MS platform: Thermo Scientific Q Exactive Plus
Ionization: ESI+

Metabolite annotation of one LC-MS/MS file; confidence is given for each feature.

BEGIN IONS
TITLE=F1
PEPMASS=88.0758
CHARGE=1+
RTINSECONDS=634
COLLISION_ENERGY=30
53.0393 6 C4H5+ (H2O + NH3 lost)
70.0657 100 C4H8N+ (H2O lost)
71.0497 13 C4H7O+ (NH3 lost)
86.0067 3
88.0759 57 precursor
END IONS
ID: Ion C4H10NO+, likely [M+H]+ of C4H9NO; structure open. (p = 0.95).
Structure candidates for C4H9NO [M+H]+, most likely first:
- 3-iminobutan-2-ol, CC(=N)C(C)O 13%
- 4-iminobutan-2-ol, CC(O)CC=N 8%
- 4-iminobutan-1-ol, N=CCCCO 5%
- not listed 74%

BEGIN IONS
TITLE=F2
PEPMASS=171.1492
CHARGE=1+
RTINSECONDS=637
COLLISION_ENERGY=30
55.0549 7 C4H7+
61.0663 2
69.0705 13 C5H9+
72.0449 70 C3H6NO+ (C6H13N lost)
83.0858 21 C6H11+ (C3H8N2O lost)
89.0711 81 C3H9N2O+ (C6H10 lost)
106.9530 2
125.1322 5
125.9608 2
130.9668 2
148.9774 12
171.1493 100 precursor
END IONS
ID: Ion C9H19N2O+, likely [M+H]+ of C9H18N2O; structure open. (p = 0.89).
Structure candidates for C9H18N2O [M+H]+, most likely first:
- 3-Cyclohexyl-1,1-dimethylurea, CN(C)C(=O)NC1CCCCC1 28%
- not listed 72%

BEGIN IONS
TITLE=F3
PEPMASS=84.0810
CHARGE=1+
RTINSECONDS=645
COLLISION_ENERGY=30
55.0552 4 C4H7+ (CH3N lost)
56.0502 48 C3H6N+ (C2H4 lost)
67.0550 7 C5H7+ (NH3 lost)
84.0811 100 precursor
END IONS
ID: Ion formula C5H10N+; adduct and structure open. (p = 1.00).
Structure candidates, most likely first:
- Prolinol, OCC1CCCN1 as [M+H-H2O]+ 21%
- piperidin-3-ol, OC1CCCNC1 as [M+H-H2O]+ 10%
- Tetrahydropyridine, C1=CNCCC1 as [M+H]+ 5%
- not listed 64%

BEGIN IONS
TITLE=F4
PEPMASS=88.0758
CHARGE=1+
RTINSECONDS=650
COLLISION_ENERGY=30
53.0392 5 C4H5+ (H2O + NH3 lost)
70.0657 100 C4H8N+ (H2O lost)
71.0497 14 C4H7O+ (NH3 lost)
71.0691 2
86.0066 3
88.0759 54 precursor
END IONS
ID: Ion C4H10NO+, likely [M+H]+ of C4H9NO; structure open. (p = 0.95).
Structure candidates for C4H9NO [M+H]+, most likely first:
- 3-iminobutan-2-ol, CC(=N)C(C)O 13%
- 4-iminobutan-2-ol, CC(O)CC=N 8%
- 4-iminobutan-1-ol, N=CCCCO 5%
- not listed 74%

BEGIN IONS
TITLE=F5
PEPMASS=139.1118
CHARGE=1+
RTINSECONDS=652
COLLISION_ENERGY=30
67.9266 46
67.9307 31
69.0342 86 C4H5O+ (C5H10 lost)
83.0496 18 C5H7O+ (C4H8 lost)
97.0647 16 C6H9O+ (C3H6 lost)
121.1011 17 C9H13+ (H2O lost)
139.1117 100 precursor
END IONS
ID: Ion formula C9H15O+; adduct and structure open. (p = 0.98).
Structure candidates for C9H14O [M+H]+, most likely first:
- Isophorone, CC1=CC(=O)CC(C)(C)C1 25%
- 2-pentylfuran, CCCCCc1ccco1 13%
- nona-1,3-dien-1-one, CCCCCC=CC=C=O 3%
- not listed 59%

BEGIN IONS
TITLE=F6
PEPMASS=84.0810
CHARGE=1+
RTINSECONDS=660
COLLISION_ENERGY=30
56.0502 57 C3H6N+ (C2H4 lost)
67.0549 7 C5H7+ (NH3 lost)
67.8806 14
84.0810 100 precursor
END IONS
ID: Ion formula C5H10N+; adduct and structure open. May be an in-source fragment. (p = 0.97)

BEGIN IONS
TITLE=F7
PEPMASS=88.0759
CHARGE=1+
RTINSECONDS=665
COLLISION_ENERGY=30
53.0394 5 C4H5+ (H2O + NH3 lost)
68.0609 7
70.0657 100 C4H8N+ (H2O lost)
71.0498 11 C4H7O+ (NH3 lost)
72.0449 2
86.0065 5
88.0759 55 precursor
END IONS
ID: Ion formula C4H10NO+; adduct and structure open. (p = 1.00)

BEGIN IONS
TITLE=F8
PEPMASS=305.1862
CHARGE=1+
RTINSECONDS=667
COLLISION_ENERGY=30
55.0550 2
83.0859 4 C6H11+
126.0915 6 C7H12NO+
138.0917 4 C8H12NO+
180.1022 100 C10H14NO2+
181.1058 4
END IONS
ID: Formula only (level 4): C17H24N2O3, [M+H]+.
